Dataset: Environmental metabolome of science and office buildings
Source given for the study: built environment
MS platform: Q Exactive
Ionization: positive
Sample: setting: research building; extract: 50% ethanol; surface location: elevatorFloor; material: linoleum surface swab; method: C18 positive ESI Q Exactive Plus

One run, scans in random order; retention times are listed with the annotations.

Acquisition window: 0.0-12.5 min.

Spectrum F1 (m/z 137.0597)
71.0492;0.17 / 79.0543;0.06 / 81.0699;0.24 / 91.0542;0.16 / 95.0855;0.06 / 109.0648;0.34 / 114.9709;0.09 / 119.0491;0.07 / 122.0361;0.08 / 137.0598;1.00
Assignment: Ion formula C8H9O2+; adduct and structure open. tR 0.9 min.
Assigned peaks: 137.0598: precursor; 122.0361: C7H6O2+•; 119.0491: C8H7O+ (H2O lost); 109.0648: C7H9O+ (CO lost); 91.0542: C7H7+ (CH2O2 lost); 81.0699: C6H9+ (C2O2 lost); 79.0543: C6H7+ (C2H2O2 lost); 71.0492: C4H7O+ (C4H2O lost)

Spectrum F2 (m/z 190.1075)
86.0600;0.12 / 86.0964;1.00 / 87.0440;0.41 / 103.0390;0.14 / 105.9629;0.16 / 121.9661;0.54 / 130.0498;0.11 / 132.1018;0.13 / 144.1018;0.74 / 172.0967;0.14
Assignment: Ion formula C8H16NO4+; adduct and structure open. Class: Carboxylic acids and derivatives. tR 0.4 min.
Assigned peaks: 172.0967: C8H14NO3+ (H2O lost); 144.1018: C7H14NO2+ (CH2O2 lost); 132.1018: C6H14NO2+ (C2H2O2 lost); 130.0498: C5H8NO3+ (C3H8O lost); 103.0390: C4H7O3+ (C4H9NO lost); 87.0440: C4H7O2+; 86.0964: C5H12N+; 86.0600: C4H8NO+

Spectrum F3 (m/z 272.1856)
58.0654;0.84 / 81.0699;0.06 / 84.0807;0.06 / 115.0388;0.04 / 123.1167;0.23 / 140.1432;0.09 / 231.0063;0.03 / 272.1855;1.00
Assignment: Likely formula C14H25NO4 ([M+H]+, ion C14H26NO4+). Class: Fatty Acyls. tR 2.3 min.
Ranked candidates for C14H25NO4 [M+H]+: COC(=O)CCC(=O)OC1CC(C)(C)NC(C)(C)C1 (25%); CC1(C)CC(OC(=O)CCCC(=O)O)CC(C)(C)N1 (23%); CC(CC(=O)OC1CC(C)(C)NC(C)(C)C1)C(=O)O (4%); other (48%)
Assigned peaks: 272.1855: precursor; 140.1432: C9H18N+; 123.1167: C9H15+; 115.0388: C5H7O3+; 84.0807: C5H10N+; 81.0699: C6H9+; 58.0654: C3H8N+

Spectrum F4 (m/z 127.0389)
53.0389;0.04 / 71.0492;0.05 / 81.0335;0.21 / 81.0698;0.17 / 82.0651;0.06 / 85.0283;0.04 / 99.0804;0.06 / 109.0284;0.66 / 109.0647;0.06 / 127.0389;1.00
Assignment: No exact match. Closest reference: 3,4-dihydroxyphenylglycol, OCC(O)c1ccc(O)c(O)c1 ([M+H-H2O]+ 153.0546), shifted by -26.0157 (-C2H2). That gives C6H7O3+. The scaffold is a hypothesis. tR 1.8 min.
Assigned peaks: 127.0389: precursor; 109.0284: C6H5O2+ (H2O lost); 85.0283: C4H5O2+ (C2H2O lost); 81.0335: C5H5O+ (CH2O2 lost); 71.0492: C4H7O+ (C2O2 lost); 53.0389: C4H5+ (C2H2O3 lost)

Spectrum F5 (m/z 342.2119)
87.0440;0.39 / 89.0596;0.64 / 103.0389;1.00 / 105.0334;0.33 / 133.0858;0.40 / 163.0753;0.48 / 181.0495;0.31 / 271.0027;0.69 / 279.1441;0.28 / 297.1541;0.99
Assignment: Likely formula C14H28O8 ([M+NH4]+, ion C14H32NO8+). tR 1.4 min.
Assigned peaks: 297.1541: C12H25O8+ (C2H7N lost); 279.1441: C12H23O7+ (C2H9NO lost); 181.0495: C9H9O4+; 163.0753: C10H11O2+; 105.0334: C7H5O+; 103.0389: C4H7O3+; 89.0596: C4H9O2+; 87.0440: C4H7O2+

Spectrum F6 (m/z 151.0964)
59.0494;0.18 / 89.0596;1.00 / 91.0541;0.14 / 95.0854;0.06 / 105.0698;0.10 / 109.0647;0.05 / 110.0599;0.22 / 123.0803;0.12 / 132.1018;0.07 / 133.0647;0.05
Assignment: Likely formula C6H14O4 ([M+H]+, ion C6H15O4+). tR 0.6 min.
Ranked candidates for C6H14O4 [M+H]+: Triethylene glycol, OCCOCCOCCO (47%); other (53%)
Assigned peaks: 89.0596: C4H9O2+ (C2H6O2 lost); 59.0494: C3H7O+ (C3H8O3 lost)

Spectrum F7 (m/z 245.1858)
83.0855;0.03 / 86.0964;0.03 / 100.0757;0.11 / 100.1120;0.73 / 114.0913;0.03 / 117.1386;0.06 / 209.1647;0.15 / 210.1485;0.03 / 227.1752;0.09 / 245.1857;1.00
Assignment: Likely formula C12H24N2O3 ([M+H]+, ion C12H25N2O3+). tR 0.5 min.
Ranked candidates for C12H24N2O3 [M+H]+: 6-(6-aminohexylamino)-6-oxohexanoic acid, NCCCCCCNC(=O)CCCCC(=O)O (in silico) (22%); other (78%)
Assigned peaks: 245.1857: precursor; 227.1752: C12H23N2O2+ (H2O lost); 210.1485: C12H20NO2+ (H2O + NH3 lost); 209.1647: C12H21N2O+ (2 H2O lost); 117.1386: C6H17N2+; 114.0913: C6H12NO+; 100.1120: C6H14N+; 100.0757: C5H10NO+; 86.0964: C5H12N+; 83.0855: C6H11+

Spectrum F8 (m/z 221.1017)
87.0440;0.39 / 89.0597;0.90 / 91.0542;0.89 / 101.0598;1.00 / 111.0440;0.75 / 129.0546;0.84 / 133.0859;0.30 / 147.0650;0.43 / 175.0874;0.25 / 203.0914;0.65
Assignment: Ion formula C9H17O6+; adduct and structure open. tR 0.9 min.
Assigned peaks: 203.0914: C9H15O5+ (H2O lost); 147.0650: C6H11O4+ (C3H6O2 lost); 129.0546: C6H9O3+ (C3H8O3 lost); 111.0440: C6H7O2+; 101.0598: C5H9O2+; 91.0542: C7H7+; 89.0597: C4H9O2+; 87.0440: C4H7O2+

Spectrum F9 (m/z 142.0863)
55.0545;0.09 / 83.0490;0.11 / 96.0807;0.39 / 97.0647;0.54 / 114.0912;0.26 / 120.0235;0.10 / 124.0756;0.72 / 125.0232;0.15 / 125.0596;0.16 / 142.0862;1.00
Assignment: Ion formula C7H12NO2+; adduct and structure open. tR 0.5 min.
Assigned peaks: 142.0862: precursor; 125.0596: C7H9O2+ (NH3 lost); 124.0756: C7H10NO+ (H2O lost); 114.0912: C6H12NO+ (CO lost); 97.0647: C6H9O+ (CH3NO lost); 96.0807: C6H10N+ (CH2O2 lost); 83.0490: C5H7O+ (C2H5NO lost); 55.0545: C4H7+ (C3H5NO2 lost)

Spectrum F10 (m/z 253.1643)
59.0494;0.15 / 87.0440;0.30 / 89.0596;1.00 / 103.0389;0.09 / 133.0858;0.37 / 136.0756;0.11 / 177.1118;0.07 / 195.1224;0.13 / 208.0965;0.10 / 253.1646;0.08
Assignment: Likely formula C11H24O6 ([M+H]+, ion C11H25O6+). Class: Organooxygen compounds. tR 1.5 min.
Assigned peaks: 253.1646: precursor; 195.1224: C8H19O5+ (C3H6O lost); 177.1118: C8H17O4+ (C3H8O2 lost); 103.0389: C4H7O3+; 89.0596: C4H9O2+; 87.0440: C4H7O2+; 59.0494: C3H7O+

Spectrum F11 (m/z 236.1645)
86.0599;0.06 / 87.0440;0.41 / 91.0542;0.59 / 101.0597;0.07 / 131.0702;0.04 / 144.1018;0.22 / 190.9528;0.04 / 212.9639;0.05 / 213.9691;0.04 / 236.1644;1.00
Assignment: Ion formula C14H22NO2+; adduct and structure open. tR 1.0 min.
Assigned peaks: 236.1644: precursor; 144.1018: C7H14NO2+ (C7H8 lost); 101.0597: C5H9O2+; 91.0542: C7H7+; 87.0440: C4H7O2+; 86.0599: C4H8NO+

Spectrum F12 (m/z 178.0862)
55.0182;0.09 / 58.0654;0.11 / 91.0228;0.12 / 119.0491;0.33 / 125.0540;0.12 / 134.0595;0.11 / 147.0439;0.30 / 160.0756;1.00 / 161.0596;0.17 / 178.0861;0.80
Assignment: Ion formula C10H12NO2+; adduct and structure open. tR 2.3 min.
Assigned peaks: 178.0861: precursor; 161.0596: C10H9O2+ (NH3 lost); 160.0756: C10H10NO+ (H2O lost); 147.0439: C9H7O2+ (CH5N lost); 134.0595: C8H8NO+ (C2H4O lost); 119.0491: C8H7O+ (C2H5NO lost); 58.0654: C3H8N+; 55.0182: C3H3O+

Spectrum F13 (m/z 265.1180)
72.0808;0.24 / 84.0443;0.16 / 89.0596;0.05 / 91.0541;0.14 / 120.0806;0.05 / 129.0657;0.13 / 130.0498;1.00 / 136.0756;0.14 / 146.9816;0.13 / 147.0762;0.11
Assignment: Formula C13H16N2O4, ion [M+H]+. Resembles Phenylacetylglutamine (NC(=O)CCC(NC(=O)Cc1ccccc1)C(=O)O) but not peak for peak; possibly an isomer. tR 1.6 min.
Assigned peaks: 147.0762: C5H11N2O3+; 136.0756: C8H10NO+; 130.0498: C5H8NO3+; 129.0657: C5H9N2O2+; 91.0541: C7H7+; 84.0443: C4H6NO+

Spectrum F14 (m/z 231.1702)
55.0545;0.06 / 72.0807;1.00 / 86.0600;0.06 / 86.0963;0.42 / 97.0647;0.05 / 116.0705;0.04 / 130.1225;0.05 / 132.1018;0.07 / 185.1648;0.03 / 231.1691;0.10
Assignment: Formula C11H22N2O3, ion [M+H]+. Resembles ValylIsoleucine (CCC(C)C(NC(=O)C(N)C(C)C)C(=O)O) but not peak for peak; possibly an isomer. tR 0.8 min.
Assigned peaks: 231.1691: precursor; 185.1648: C10H21N2O+ (CH2O2 lost); 132.1018: C6H14NO2+ (C5H9NO lost); 116.0705: C5H10NO2+; 86.0963: C5H12N+; 72.0807: C4H10N+; 55.0545: C4H7+

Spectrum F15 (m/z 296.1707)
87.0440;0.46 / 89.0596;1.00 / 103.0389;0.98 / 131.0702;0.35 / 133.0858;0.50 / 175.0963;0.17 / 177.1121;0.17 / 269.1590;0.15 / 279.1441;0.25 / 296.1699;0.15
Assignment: Likely formula C12H22O7 ([M+NH4]+, ion C12H26NO7+). tR 2.4 min.
Ranked candidates for C12H22O7 [M+NH4]+: 1,4,7,10,13,16-hexaoxacyclooctadecan-2-one, O=C1COCCOCCOCCOCCOCCO1 (49%); other (51%)
Assigned peaks: 296.1699: precursor; 279.1441: C12H23O7+ (NH3 lost); 269.1590: C11H25O7+ (HCN lost); 177.1121: C8H17O4+; 175.0963: C8H15O4+; 131.0702: C6H11O3+; 103.0389: C4H7O3+; 89.0596: C4H9O2+; 87.0440: C4H7O2+

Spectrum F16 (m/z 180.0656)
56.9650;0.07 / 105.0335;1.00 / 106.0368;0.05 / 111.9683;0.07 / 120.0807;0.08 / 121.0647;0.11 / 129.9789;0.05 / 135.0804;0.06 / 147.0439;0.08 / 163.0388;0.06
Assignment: Ion formula C9H10NO3+; adduct and structure open. tR 1.3 min.
Assigned peaks: 163.0388: C9H7O3+ (NH3 lost); 121.0647: C8H9O+ (CHNO2 lost); 105.0335: C7H5O+ (C2H5NO2 lost)

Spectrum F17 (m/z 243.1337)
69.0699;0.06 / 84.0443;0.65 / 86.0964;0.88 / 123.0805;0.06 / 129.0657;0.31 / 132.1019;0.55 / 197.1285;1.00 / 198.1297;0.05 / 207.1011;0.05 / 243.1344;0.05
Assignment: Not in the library, but it fragments like Pyroglutamylvaline (CC(C)C(NC(=O)C1CCC(=O)N1)C(=O)O) offset by +14.0157 = +CH2. So [M+H]+ of C11H18N2O4. Probably one more CH2 (methylated form or homolog); the site is not known. The link is tentative. tR 2.1 min.
Assigned peaks: 243.1344: precursor; 197.1285: C10H17N2O2+ (CH2O2 lost); 132.1019: C6H14NO2+; 129.0657: C5H9N2O2+; 86.0964: C5H12N+; 84.0443: C4H6NO+; 69.0699: C5H9+

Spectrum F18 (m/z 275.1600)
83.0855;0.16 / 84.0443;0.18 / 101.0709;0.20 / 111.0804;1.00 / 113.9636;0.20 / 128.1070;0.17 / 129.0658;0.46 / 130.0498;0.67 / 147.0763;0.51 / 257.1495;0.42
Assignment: Likely formula C12H22N2O5 ([M+H]+, ion C12H23N2O5+). tR 1.2 min.
Ranked candidates for C12H22N2O5 [M+H]+: N(2)-(3-hydroxy-3-methylhexanoyl)-glutamine, CCCC(C)(O)CC(=O)NC(CCC(N)=O)C(=O)O (10%); 5-amino-2-(3-hydroxyheptanoylamino)-5-oxopentanoic acid, CCCCC(O)CC(=O)NC(CCC(N)=O)C(=O)O (in silico) (3%); other (87%)
Assigned peaks: 257.1495: C12H21N2O4+ (H2O lost); 147.0763: C5H11N2O3+; 130.0498: C5H8NO3+; 129.0658: C5H9N2O2+; 128.1070: C7H14NO+; 111.0804: C7H11O+; 101.0709: C4H9N2O+; 84.0443: C4H6NO+; 83.0855: C6H11+

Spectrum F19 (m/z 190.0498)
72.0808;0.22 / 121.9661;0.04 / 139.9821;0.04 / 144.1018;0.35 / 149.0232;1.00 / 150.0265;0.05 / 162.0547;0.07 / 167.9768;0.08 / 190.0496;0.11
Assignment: Ion formula C10H8NO3+; adduct and structure open. This ion alone may not settle the call. tR 1.4 min.
Assigned peaks: 190.0496: precursor; 162.0547: C9H8NO2+ (CO lost); 149.0232: C8H5O3+ (C2H3N lost)

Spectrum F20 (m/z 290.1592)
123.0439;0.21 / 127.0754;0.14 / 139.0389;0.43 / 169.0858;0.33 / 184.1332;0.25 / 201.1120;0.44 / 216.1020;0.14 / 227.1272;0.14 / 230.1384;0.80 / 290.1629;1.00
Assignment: Likely formula C13H23NO6 ([M+H]+, ion C13H24NO6+). Class: Carboxylic acids and derivatives. tR 2.4 min.
Assigned peaks: 290.1629: precursor; 230.1384: C11H20NO4+ (C2H4O2 lost); 227.1272: C12H19O4+ (CH5NO2 lost); 201.1120: C10H17O4+ (C3H7NO2 lost); 184.1332: C10H18NO2+; 169.0858: C9H13O3+; 139.0389: C7H7O3+; 127.0754: C7H11O2+; 123.0439: C7H7O2+

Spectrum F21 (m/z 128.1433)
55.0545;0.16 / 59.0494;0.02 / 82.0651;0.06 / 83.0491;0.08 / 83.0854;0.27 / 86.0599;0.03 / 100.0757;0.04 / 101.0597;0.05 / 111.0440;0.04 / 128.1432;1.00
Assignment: Ion formula C8H18N+; adduct and structure open. tR 0.6 min.
Assigned peaks: 128.1432: precursor; 83.0854: C6H11+ (C2H7N lost); 55.0545: C4H7+ (C4H11N lost)

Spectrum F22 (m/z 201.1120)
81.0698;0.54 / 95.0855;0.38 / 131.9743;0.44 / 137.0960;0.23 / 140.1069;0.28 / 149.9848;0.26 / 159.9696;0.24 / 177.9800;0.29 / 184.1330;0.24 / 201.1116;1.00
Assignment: Ion formula C10H17O4+; adduct and structure open. tR 2.0 min.
Assigned peaks: 201.1116: precursor; 137.0960: C9H13O+ (CH2O2 + H2O lost); 95.0855: C7H11+; 81.0698: C6H9+

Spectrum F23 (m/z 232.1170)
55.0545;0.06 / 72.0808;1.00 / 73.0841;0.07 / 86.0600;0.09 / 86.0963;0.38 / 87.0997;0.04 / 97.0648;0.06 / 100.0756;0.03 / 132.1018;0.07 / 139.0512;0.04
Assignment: Ion formula C10H18NO5+; adduct and structure open. Class: Carboxylic acids and derivatives. tR 0.8 min.
Assigned peaks: 132.1018: C6H14NO2+; 97.0648: C6H9O+; 86.0963: C5H12N+; 86.0600: C4H8NO+; 72.0808: C4H10N+; 55.0545: C4H7+

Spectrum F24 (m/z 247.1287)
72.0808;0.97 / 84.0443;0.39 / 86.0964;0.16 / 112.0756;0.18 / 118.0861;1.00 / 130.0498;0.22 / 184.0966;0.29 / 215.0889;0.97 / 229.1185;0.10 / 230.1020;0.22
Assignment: Likely formula C10H18N2O5 ([M+H]+, ion C10H19N2O5+). Class: Carboxylic acids and derivatives. tR 0.5 min.
Ranked candidates for C10H18N2O5 [M+H]+: gamma-glutamylvaline, CC(C)C(NC(=O)CCC(N)C(=O)O)C(=O)O (34%); 2-amino-5-[[(1S)-1-carboxybutyl]amino]-5-oxopentanoic acid, CCCC(NC(=O)CCC(N)C(=O)O)C(=O)O (10%); H-glu-val-oh, CC(C)C(NC(=O)C(N)CCC(=O)O)C(=O)O (3%); other (53%)
Assigned peaks: 230.1020: C10H16NO5+ (NH3 lost); 229.1185: C10H17N2O4+ (H2O lost); 184.0966: C9H14NO3+ (CH5NO2 lost); 130.0498: C5H8NO3+; 118.0861: C5H12NO2+; 112.0756: C6H10NO+; 86.0964: C5H12N+; 84.0443: C4H6NO+; 72.0808: C4H10N+

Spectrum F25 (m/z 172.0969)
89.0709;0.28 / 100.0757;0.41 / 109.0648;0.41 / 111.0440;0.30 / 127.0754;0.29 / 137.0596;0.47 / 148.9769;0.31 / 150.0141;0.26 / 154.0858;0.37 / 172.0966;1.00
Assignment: Ion formula C8H14NO3+; adduct and structure open. tR 0.6 min.
Assigned peaks: 172.0966: precursor; 154.0858: C8H12NO2+ (H2O lost); 137.0596: C8H9O2+ (H2O + NH3 lost); 127.0754: C7H11O2+ (CH3NO lost); 111.0440: C6H7O2+ (C2H7NO lost); 109.0648: C7H9O+ (CH5NO2 lost); 100.0757: C5H10NO+ (C3H4O2 lost)

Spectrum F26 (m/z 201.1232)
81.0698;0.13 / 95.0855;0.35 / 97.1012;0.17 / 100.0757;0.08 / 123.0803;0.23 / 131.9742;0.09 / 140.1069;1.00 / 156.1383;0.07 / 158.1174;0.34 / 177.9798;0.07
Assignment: Ion formula C9H17N2O3+; adduct and structure open. tR 1.7 min.
Assigned peaks: 158.1174: C8H16NO2+ (HNCO lost); 140.1069: C8H14NO+ (CH3NO2 lost); 123.0803: C8H11O+ (CH6N2O2 lost); 100.0757: C5H10NO+; 97.1012: C7H13+; 95.0855: C7H11+; 81.0698: C6H9+

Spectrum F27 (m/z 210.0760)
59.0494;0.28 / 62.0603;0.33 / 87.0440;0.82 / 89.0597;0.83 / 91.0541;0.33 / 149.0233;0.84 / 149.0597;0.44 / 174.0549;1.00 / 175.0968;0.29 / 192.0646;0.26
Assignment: Likely formula C10H11NO4 ([M+H]+, ion C10H12NO4+). tR 0.7 min.
Assigned peaks: 192.0646: C10H10NO3+ (H2O lost); 174.0549: C10H8NO2+ (2 H2O lost); 149.0597: C9H9O2+ (CH3NO2 lost); 149.0233: C8H5O3+ (C2H7NO lost); 91.0541: C7H7+; 89.0597: C4H9O2+; 87.0440: C4H7O2+; 62.0603: C2H8NO+; 59.0494: C3H7O+
